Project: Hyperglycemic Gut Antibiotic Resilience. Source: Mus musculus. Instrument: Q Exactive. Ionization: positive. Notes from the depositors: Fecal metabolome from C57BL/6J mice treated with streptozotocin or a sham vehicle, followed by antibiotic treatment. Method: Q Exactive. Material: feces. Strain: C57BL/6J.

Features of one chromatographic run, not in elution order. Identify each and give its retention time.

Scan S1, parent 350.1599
79.0542   4 C6H7+ / 84.0808   12 / 86.0963   13 / 105.0697   12 C8H9+ / 107.0493   16 C7H7O+ / 114.0663   4 / 120.0806   9 / 121.0649   9 C8H9O+ / 133.0648   100 C9H9O+ / 149.0598   15 C9H9O2+ / 157.1329   8 / 161.0597   13 C10H9O2+ loss of C8H15NO4 / 177.0547   55 C10H9O3+ loss of C8H15NO3 / 195.0650   31 C10H11O4+ loss of C8H13NO2 / 203.0701   5 C12H11O3+ loss of C6H13NO3 / 221.0810   6 C12H13O4+ loss of C6H11NO2 / 255.1016   9 C16H15O3+ loss of C2H9NO3 / 297.1119   81 C18H17O4+ loss of 2 H2O + NH3
Scan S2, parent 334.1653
70.0651   4 / 84.0807   7 / 105.0701   9 C8H9+ / 107.0491   56 C7H7O+ / 133.0648   56 C9H9O+ / 145.0647   32 C10H9O+ loss of C8H15NO4 / 161.0597   12 C10H9O2+ loss of C8H15NO3 / 179.0703   9 C10H11O3+ loss of C8H13NO2 / 187.0755   18 C12H11O2+ loss of C6H13NO3 / 205.0857   15 C12H13O3+ loss of C6H11NO2 / 239.1064   5 C16H15O2+ loss of C2H9NO3 / 263.1066   13 C18H15O2+ loss of H9NO3 / 281.1171   100 C18H17O3+ loss of 2 H2O + NH3 / 334.1662   4 C18H24NO5+ (precursor)
Scan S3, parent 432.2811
56.0496   5 / 70.0652   27 / 72.0808   17 / 81.0695   6 C6H9+ / 82.0651   6 / 84.0807   40 / 86.0964   22 / 87.0443   7 C4H7O2+ / 89.0597   100 C4H9O2+ / 95.0604   4 / 116.0705   9 / 120.0807   9 / 130.0858   6 / 133.0859   69 C6H13O3+ / 136.0617   8 / 136.0753   5 / 142.0864   7 / 146.0575   5 / 164.0706   6 C9H10NO2+ / 177.1123   19 C8H17O4+ / 229.1098   5 / 415.2527   29 C18H39O10+ loss of NH3
Scan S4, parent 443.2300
60.0559   12 / 70.0652   24 C4H8N+ / 72.0808   83 C4H10N+ / 84.0808   30 C5H10N+ / 86.0965   17 C5H12N+ / 97.0761   16 C5H9N2+ / 107.0492   25 C7H7O+ / 114.1026   42 C5H12N3+ / 116.0705   10 C5H10NO2+ / 121.0643   4 C8H9O+ / 129.1020   3 C6H13N2O+ / 130.0863   7 C6H12NO2+ / 131.0490   8 C9H7O+ / 131.1292   15 C5H15N4+ / 206.1172   7 C12H16NO2+ / 207.0809   8 C15H11O+ / 225.0907   32 C15H13O2+ / 229.1166   4 / 267.1004   9 / 285.1122   5 C17H17O4+ loss of C6H14N4O / 426.1998   5 / 443.2276   100 C23H31N4O5+ (precursor)
Scan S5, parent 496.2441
70.0652   15 C4H8N+ / 72.0807   13 C4H10N+ / 84.0808   29 C5H10N+ / 86.0963   8 C5H12N+ / 91.0541   12 C7H7+ / 95.0488   4 C6H7O+ / 103.0540   4 C8H7+ / 110.0710   4 C5H8N3+ / 112.1118   5 C7H14N+ / 119.0492   12 C8H7O+ / 121.0645   8 C8H9O+ / 147.0444   10 C9H7O2+ / 149.0595   7 C9H9O2+ / 175.0386   12 C10H7O3+ / 191.0325   4 C8H5N3O3+• / 216.1012   4 C13H14NO2+ / 232.0954   6 / 268.0744   5 C19H10NO+ / 325.1058   4 / 351.0847   6 / 408.1441   21 C23H22NO6+ loss of C4H12N2 / 496.2421   100 C27H34N3O6+ (precursor)
Scan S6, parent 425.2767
70.0652   100 C4H8N+ / 72.0808   19 C4H10N+ / 84.0808   42 C5H10N+ / 86.0964   34 C5H12N+ / 98.0600   7 C5H8NO+ / 116.0706   14 C5H10NO2+ / 126.0546   4 C6H8NO2+ / 129.1024   5 C6H13N2O+ / 130.0862   4 C6H12NO2+ / 169.1334   14 C9H17N2O+ / 183.1491   15 C10H19N2O+ / 191.0706   4 C11H11O3+ / 197.1284   29 C10H17N2O2+ / 211.1443   11 C11H19N2O2+ / 229.1543   6 C11H21N2O3+ loss of C10H16N2O2 / 310.2124   20 C16H28N3O3+ loss of C5H9NO2 / 326.2066   6 C16H28N3O4+ loss of C5H9NO
Scan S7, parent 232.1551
55.0544   16 C4H7+ loss of C7H15NO4 / 62.0602   36 C2H8NO+ loss of C9H14O3 / 67.0542   7 C5H7+ loss of C6H15NO4 / 70.0651   16 C4H8N+ loss of C7H14O4 / 72.0807   5 C4H10N+ loss of C7H12O4 / 79.0542   9 C6H7+ loss of C5H15NO4 / 83.0854   9 C6H11+ loss of C5H11NO4 / 86.0964   5 C5H12N+ loss of C6H10O4 / 91.0543   6 C7H7+ loss of C4H15NO4 / 97.1012   14 C7H13+ loss of C4H9NO4 / 107.0856   8 C8H11+ loss of C3H11NO4 / 120.0445   8 C7H6NO+ loss of C4H16O3 / 124.1121   11 C8H14N+ loss of C3H8O4 / 125.0960   5 C8H13O+ loss of C3H9NO3 / 168.1385   4 C10H18NO+ loss of CH2O2 + H2O / 186.0920   7 / 196.1332   61 C11H18NO2+ loss of 2 H2O / 214.1437   100 C11H20NO3+ loss of H2O
Scan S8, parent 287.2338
69.0698   6 C5H9+ / 70.0651   5 C4H8N+ / 71.0491   8 C4H7O+ / 84.0808   90 C5H10N+ / 85.0648   4 C5H9O+ / 86.0965   9 C5H12N+ / 88.1118   4 C5H14N+ loss of C10H17NO3 / 98.0963   4 C6H12N+ loss of C9H19NO3 / 122.0601   5 C7H8NO+ loss of C8H23NO2 / 128.0707   5 C6H10NO2+ loss of C9H21NO / 128.1071   4 C7H14NO+ loss of C8H17NO2 / 130.0864   26 C6H12NO2+ loss of C9H19NO / 140.0707   5 C7H10NO2+ loss of C8H21NO / 148.0759   5 C9H10NO+ loss of C6H21NO2 / 154.1590   14 C10H20N+ loss of C5H11NO3 / 172.1696   7 C10H22NO+ loss of C5H9NO2 / 199.1801   8 C11H23N2O+ loss of C4H8O2 / 217.1719   4 / 217.1909   19 C11H25N2O2+ loss of C4H6O / 287.2327   100 C15H31N2O3+ (precursor)
Scan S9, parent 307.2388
67.0543   9 C5H7+ / 70.0653   13 C4H8N+ / 81.0698   4 C6H9+ / 82.0649   4 C5H8N+ / 84.0808   100 C5H10N+ / 85.0649   4 C5H9O+ / 86.0967   6 C5H12N+ / 91.0542   4 C7H7+ / 105.0702   5 C8H9+ / 130.0862   19 C6H12NO2+ loss of C12H19N / 158.0596   6 C10H8NO+ loss of C8H23NO / 178.1591   55 C12H20N+ loss of C6H11NO2 / 213.1022   5 / 259.1082   8 / 262.2162   10 C17H28NO+ loss of CH3NO / 289.1201   4 / 307.2383   67 C18H31N2O2+ (precursor)
Scan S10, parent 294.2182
55.0544   4 C4H7+ / 61.0108   4 / 70.0651   9 C4H8N+ / 83.0604   8 C4H7N2+ / 84.0808   30 C5H10N+ / 86.0964   10 C5H12N+ / 95.0605   37 C5H7N2+ loss of C11H21NO2 / 114.0664   5 C4H8N3O+ loss of C12H20O / 116.0709   4 C5H10NO2+ loss of C11H18N2 / 120.0805   4 C8H10N+ loss of C8H18N2O2 / 121.0764   4 C7H9N2+ loss of C9H19NO2 / 130.0864   9 C6H12NO2+ loss of C10H16N2 / 135.0919   4 C8H11N2+ loss of C8H17NO2 / 164.1439   5 C11H18N+ loss of C5H10N2O2 / 247.1801   12 C15H23N2O+ loss of CH5NO / 248.0916   5 / 249.1972   6 C15H25N2O+ loss of CH3NO / 259.1810   8 C16H23N2O+ loss of H2O + NH3 / 265.1904   21 C15H25N2O2+ loss of CH3N / 276.1240   4 / 277.1916   17 C16H25N2O2+ loss of NH3 / 294.2175   100 C16H28N3O2+ (precursor)
Scan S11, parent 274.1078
67.0543   4 C5H7+ / 79.0541   5 C6H7+ loss of C9H9NO4 / 84.0808   6 C5H10N+ loss of C10H6O4 / 86.0962   5 / 91.0539   4 C7H7+ loss of C8H9NO4 / 97.0280   5 C5H5O2+ loss of C10H11NO2 / 103.0540   8 C8H7+ loss of C7H9NO4 / 105.0699   4 C8H9+ loss of C7H7NO4 / 107.0488   5 C7H7O+ loss of C8H9NO3 / 121.0284   5 C7H5O2+ loss of C8H11NO2 / 121.0642   6 C8H9O+ loss of C7H7NO3 / 126.0548   9 C6H8NO2+ loss of C9H8O2 / 130.0652   4 C9H8N+ loss of C6H8O4 / 136.0393   8 C7H6NO2+ loss of C8H10O2 / 137.0467   8 C7H7NO2+• / 155.0856   4 C12H11+ loss of C3H5NO4 / 180.0649   5 C9H10NO3+ loss of C6H6O / 201.0909   17 C13H13O2+ loss of C2H3NO2 / 211.0742   6 / 228.1018   61 C14H14NO2+ loss of CH2O2 / 228.1236   5 / 274.1065   100 C15H16NO4+ (precursor)
Scan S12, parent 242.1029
52.9383   4 / 70.0651   25 / 71.0686   5 / 84.0806   7 / 85.0650   6 C5H9O+ loss of C6H7NO4 / 86.0962   6 / 87.0443   5 C4H7O2+ loss of C7H9NO3 / 94.0655   6 / 110.0598   6 / 126.0546   7 / 136.0753   8 / 137.0674   5 / 161.0598   89 C10H9O2+ loss of CH7NO3 / 179.0700   22 C10H11O3+ loss of CH5NO2 / 182.0810   6 C9H12NO3+ loss of C2H4O2 / 189.0546   100 C11H9O3+ loss of 2 H2O + NH3 / 196.0963   8 C10H14NO3+ loss of CH2O2 / 207.0653   34 C11H11O4+ loss of H2O + NH3 / 224.0916   9 C11H14NO4+ loss of H2O / 224.1280   12 / 225.0746   12 / 242.1010   19 C11H16NO5+ (precursor)
Scan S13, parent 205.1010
57.0337   24 C3H5O+ loss of C5H12N2OS / 67.0542   7 C5H7+ loss of C3H10N2O2S / 72.0444   18 C3H6NO+ loss of C5H11NOS / 78.0372   17 C2H8NS+ loss of C6H9NO2 / 86.0600   14 C4H8NO+ loss of C4H9NOS / 102.0372   14 C4H8NS+ loss of C4H9NO2 / 105.0696   7 C8H9+ loss of H8N2O2S / 117.0366   16 C5H9OS+ loss of C3H8N2O / 120.0809   14 C8H10N+ loss of H7NO2S / 128.0707   100 C6H10NO2+ loss of C2H7NS / 131.0638   7 C5H11N2S+ loss of C3H6O2 / 132.0480   13 C5H10NOS+ loss of C3H7NO / 145.0648   20 / 145.1017   10 / 146.0601   7 / 149.0238   17 / 149.0741   31 C5H13N2OS+ loss of C3H4O / 149.1075   14 / 187.0744   7 / 187.1114   7 / 188.0739   7 C8H14NO2S+ loss of NH3 / 205.1003   24 C8H17N2O2S+ (precursor)
Scan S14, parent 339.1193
55.0181   4 C3H3O+ / 70.0652   7 C4H8N+ / 84.0808   24 C5H10N+ / 86.0964   8 C5H12N+ / 127.0391   18 C6H7O3+ / 130.0861   4 C6H12NO2+ / 134.0714   7 / 141.0658   100 C6H9N2O2+ loss of C9H10O5 / 151.0393   5 C8H7O3+ loss of C7H12N2O4 / 180.0771   13 C10H12O3+• / 195.0764   50 C9H11N2O3+ loss of C6H8O4 / 213.0870   45 C9H13N2O4+ loss of C6H6O3
Scan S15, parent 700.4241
60.0445   4 C2H6NO+ / 70.0652   100 C4H8N+ / 72.0807   22 C4H10N+ / 74.0600   10 C3H8NO+ / 84.0807   7 C5H10N+ / 86.0964   41 C5H12N+ / 157.0973   10 C7H13N2O2+ / 157.1334   6 C8H17N2O+ / 169.1335   37 C9H17N2O+ / 185.0921   9 C8H13N2O3+ / 185.1289   5 C9H17N2O2+ / 197.1282   15 C10H17N2O2+ / 201.1234   4 C9H17N2O3+ / 233.1495   9 C10H21N2O4+ / 266.1498   4 C13H20N3O3+ / 284.1598   5 C13H22N3O4+ / 298.1747   6 / 429.2703   26 / 468.2801   9 / 516.3026   10 C23H42N5O8+ loss of C9H16N2O2 / 700.4253   9 C32H58N7O10+ (precursor)
Scan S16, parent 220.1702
70.0651   4 C4H8N+ loss of C10H14O / 95.0491   1 C6H7O+ loss of C8H15N / 105.0336   22 C7H5O+ loss of C7H17N / 111.0434   1 / 118.0650   8 C8H8N+ loss of C6H14O / 132.0808   2 C9H10N+ loss of C5H12O / 133.0887   2 / 146.0962   2 C10H12N+ loss of C4H10O / 162.0908   5 C10H12NO+ loss of C4H10 / 174.0909   3 / 176.1078   3 C11H14NO+ loss of C3H8 / 176.1435   25 C12H18N+ loss of C2H4O / 190.1223   3 C12H16NO+ loss of C2H6 / 220.1695   100 C14H22NO+ (precursor)
Scan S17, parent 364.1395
67.0543   9 C5H7+ / 70.0652   11 / 79.0541   12 C6H7+ / 81.0700   10 C6H9+ / 84.0808   28 / 85.0651   8 C5H9O+ / 86.0964   14 / 91.0542   9 C7H7+ / 107.0491   14 C7H7O+ / 120.0807   8 / 136.0756   8 / 152.0707   8 C8H10NO2+ / 189.0546   10 C11H9O3+ loss of C7H13NO4 / 195.0806   12 C14H11O+ loss of C4H11NO6 / 221.1647   16 / 223.0752   27 C15H11O2+ loss of C3H11NO5 / 241.0860   17 C15H13O3+ loss of C3H9NO4 / 265.0872   26 / 269.0792   8 / 283.0962   67 C17H15O4+ loss of CH7NO3 / 311.0909   100 C18H15O5+ loss of 2 H2O + NH3 / 329.1015   24 C18H17O6+ loss of H2O + NH3
Scan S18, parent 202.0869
115.0542   5 C9H7+ loss of C3H5NO2 / 128.1433   7 / 142.0650   4 C10H8N+ loss of C2H4O2 / 143.0731   13 C10H9N+• / 144.0443   4 C9H6NO+ loss of C3H6O / 145.0523   13 C9H7NO+• / 160.0757   100 C10H10NO+ loss of C2H2O / 170.0603   10 C11H8NO+ loss of CH4O / 202.0847   13 C12H12NO2+ (precursor)
Scan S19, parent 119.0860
91.0542   100 C7H7+ loss of C2H4 / 117.0701   6 / 119.0855   46 C9H11+ (precursor)
Scan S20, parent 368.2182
69.0700   5 C5H9+ / 70.0652   16 C4H8N+ / 72.0809   6 C4H10N+ / 84.0808   55 C5H10N+ / 85.0649   5 C5H9O+ / 86.0965   9 C5H12N+ / 110.0716   8 C5H8N3+ / 114.0665   8 C4H8N3O+ / 120.0814   4 C8H10N+ / 125.0713   6 C6H9N2O+ / 130.0868   6 C6H12NO2+ / 151.0864   4 C8H11N2O+ / 154.0866   4 C8H12NO2+ / 163.0864   4 C9H11N2O+ / 189.1033   4 / 190.1100   5 / 191.1184   9 C11H15N2O+ loss of C7H15NO4 / 193.1336   12 C11H17N2O+ loss of C7H13NO4 / 239.1392   14 C12H19N2O3+ loss of C6H11NO2 / 305.1858   33 C17H25N2O3+ loss of CH5NO2 / 323.1973   11 C17H27N2O4+ loss of CH3NO / 368.2195   100 C18H30N3O5+ (precursor)
Scan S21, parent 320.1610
70.0651   11 C4H8N+ / 72.0810   5 C4H10N+ / 84.0808   42 C5H10N+ / 86.0965   13 C5H12N+ / 118.0651   5 C8H8N+ / 120.0809   5 C8H10N+ / 130.0654   5 C9H8N+ loss of C7H14N2O4 / 132.0809   6 C9H10N+ loss of C7H12N2O4 / 141.1021   5 C7H13N2O+ loss of C9H9NO3 / 146.0596   8 C9H8NO+ loss of C7H14N2O3 / 149.1074   9 C9H13N2+ loss of C7H9NO4 / 159.0918   6 C10H11N2+ loss of C6H11NO4 / 185.0716   6 C11H9N2O+ loss of C5H13NO3 / 188.0706   8 C11H10NO2+ loss of C5H12N2O2 / 191.0818   6 C10H11N2O2+ loss of C6H11NO2 / 233.1651   9 C14H21N2O+ loss of C2HNO3 / 247.1444   15 C14H19N2O2+ loss of C2H3NO2 / 275.1392   51 C15H19N2O3+ loss of CH3NO / 276.2068   8 / 278.1860   4 / 302.1479   4 / 320.1602   100 C16H22N3O4+ (precursor)
Scan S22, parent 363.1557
70.0652   15 C4H8N+ / 84.0808   25 C5H10N+ / 86.0964   7 C5H12N+ / 96.0808   7 C6H10N+ / 108.0807   7 C7H10N+ / 120.0810   8 C8H10N+ / 122.0602   5 C7H8NO+ / 122.0964   6 C8H12N+ / 123.0438   6 C7H7O2+ / 124.0758   10 C7H10NO+ / 134.0599   11 C8H8NO+ / 136.0759   9 C8H10NO+ / 148.0756   5 C9H10NO+ / 152.0706   100 C8H10NO2+ / 166.0863   41 C9H12NO2+ loss of C9H11NO4 / 168.0654   6 C8H10NO3+ loss of C10H13NO3 / 194.0812   88 C10H12NO3+ loss of C8H11NO3 / 275.1384   8 C15H19N2O3+ loss of C3H4O3 / 303.1338   8 C16H19N2O4+ loss of C2H4O2 / 317.1508   8 C17H21N2O4+ loss of CH2O2 / 345.1440   20 C18H21N2O5+ loss of H2O / 363.1530   33 C18H23N2O6+ (precursor)
Scan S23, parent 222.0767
58.0654   7 C3H8N+ loss of C8H4O4 / 91.0540   7 C7H7+ loss of C4H5NO4 / 119.0492   8 C8H7O+ loss of C3H5NO3 / 134.0599   5 C8H8NO+ loss of C3H4O3 / 135.0441   6 C8H7O2+ loss of C3H5NO2 / 144.0440   4 C9H6NO+ loss of C2H6O3 / 162.0550   100 C9H8NO2+ loss of C2H4O2 / 178.1225   7 / 190.0496   10 C10H8NO3+ loss of CH4O / 222.0766   6 C11H12NO4+ (precursor)
Scan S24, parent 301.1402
70.0652   19 C4H8N+ / 82.0650   14 C5H8N+ / 84.0808   100 C5H10N+ / 86.0964   16 C5H12N+ / 96.0807   8 C6H10N+ / 110.0964   34 C7H12N+ loss of C6H9NO6 / 114.0663   34 / 116.0707   7 / 126.0915   22 C7H12NO+ loss of C6H9NO5 / 128.0706   18 C6H10NO2+ loss of C7H11NO4 / 130.0860   9 C6H12NO2+ loss of C7H9NO4 / 136.0757   37 C8H10NO+ loss of C5H11NO5 / 142.0864   19 C7H12NO2+ loss of C6H9NO4 / 154.0860   8 C8H12NO2+ loss of C5H9NO4 / 168.1019   16 C9H14NO2+ loss of C4H7NO4 / 184.0435   8 / 185.1286   10 C9H17N2O2+ loss of C4H4O4 / 196.0966   11 C10H14NO3+ loss of C3H7NO3 / 197.1291   8 C10H17N2O2+ loss of C3H4O4 / 237.1011   8 / 241.1182   17 C11H17N2O4+ loss of C2H4O2 / 283.1078   15

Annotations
S1 (350.1599): Likely formula C18H20O6 ([M+NH4]+, ion C18H24NO6+). tR 4.21 min.
S2 (334.1653): Likely formula C18H20O5 ([M+NH4]+, ion C18H24NO5+). Estimated probability 0.98. tR 4.27 min.
S3 (432.2811): Ion formula C18H42NO10+; adduct and structure open. tR 3.91 min.
S4 (443.2300): Likely formula C23H30N4O5 ([M+H]+, ion C23H31N4O5+). tR 4.00 min.
S5 (496.2441): Likely formula C27H33N3O6 ([M+H]+, ion C27H34N3O6+). tR 3.96 min.
S6 (425.2767): Likely formula C21H36N4O5 ([M+H]+, ion C21H37N4O5+). Class: Polypeptides. tR 3.94 min.
Possible structures for C21H36N4O5 [M+H]+ (probability): CCC(C)C(NC(=O)C1CCCN1C(=O)C(N)C(C)C)C(=O)N1CCCC1C(=O)O (in silico) (0.12) | none of these (0.88)
S7 (232.1551): Ion formula C11H22NO4+; adduct and structure open. Class: Hydroxy acids and derivatives. Estimated probability 1.00. tR 3.84 min.
S8 (287.2338): Likely formula C15H30N2O3 ([M+H]+, ion C15H31N2O3+). Class: Carboxylic acids and derivatives. Estimated probability 0.92. tR 3.89 min.
Possible structures for C15H30N2O3 [M+H]+ (probability): CCCCCNCCCCC(NC(=O)CCC)C(=O)O (in silico) (0.12) | none of these (0.88)
S9 (307.2388): Ion formula C18H31N2O2+; adduct and structure open. Class: Carboxylic acids and derivatives. tR 3.81 min.
S10 (294.2182): Formula C16H27N3O2 ([M+H]+), rings plus double bonds: 5. No structure assigned. tR 3.42 min.
S11 (274.1078): Likely formula C15H15NO4 ([M+H]+, ion C15H16NO4+). Class: Carboxylic acids and derivatives. tR 3.84 min.
S12 (242.1029): Ion formula C11H16NO5+; adduct and structure open. tR 3.49 min.
S13 (205.1010): Likely formula C8H16N2O2S ([M+H]+, ion C8H17N2O2S+). Class: Carboxylic acids and derivatives. Estimated probability 0.91. tR 4.29 min.
Possible structures for C8H16N2O2S [M+H]+ (probability): CCC(=O)NCCC(=O)NCCS (in silico) (0.10) | none of these (0.90)
S14 (339.1193): C15H19N2O7+ fits the precursor and fragments; [M+H]+ of C15H18N2O7. Structure not assigned. tR 3.64 min.
S15 (700.4241): Likely formula C32H57N7O10 ([M+H]+, ion C32H58N7O10+). Estimated probability 0.99. tR 4.29 min.
S16 (220.1702): Likely formula C14H21NO ([M+H]+, ion C14H22NO+). tR 4.30 min.
S17 (364.1395): Ion formula C18H22NO7+; adduct and structure open. Estimated probability 0.99. tR 4.22 min.
S18 (202.0869): Ion formula C12H12NO2+; adduct and structure open. tR 3.67 min.
S19 (119.0860): Ion formula C9H11+; adduct and structure open. tR 3.98 min.
S20 (368.2182): Likely formula C18H29N3O5 ([M+H]+, ion C18H30N3O5+). Class: Carboxylic acids and derivatives. Estimated probability 0.79. tR 3.49 min.
S21 (320.1610): Ion formula probably C16H22N3O4+. This ion alone may not settle the call. tR 3.38 min.
S22 (363.1557): Likely formula C18H22N2O6 ([M+H]+, ion C18H23N2O6+). Estimated probability 0.80. tR 3.92 min.
S23 (222.0767): Ion formula probably C11H12NO4+. Estimated probability 0.81. tR 4.08 min.
Possible structures for C11H11NO4 [M+H]+ (probability): Methyl 5-hydroxyoxindole-3-acetate, COC(=O)CC1C(=O)Nc2ccc(O)cc21 (0.12) | none of these (0.88)
S24 (301.1402): Ion formula C13H21N2O6+; adduct and structure open. This ion alone may not settle the call. Estimated probability 0.93. tR 3.57 min.
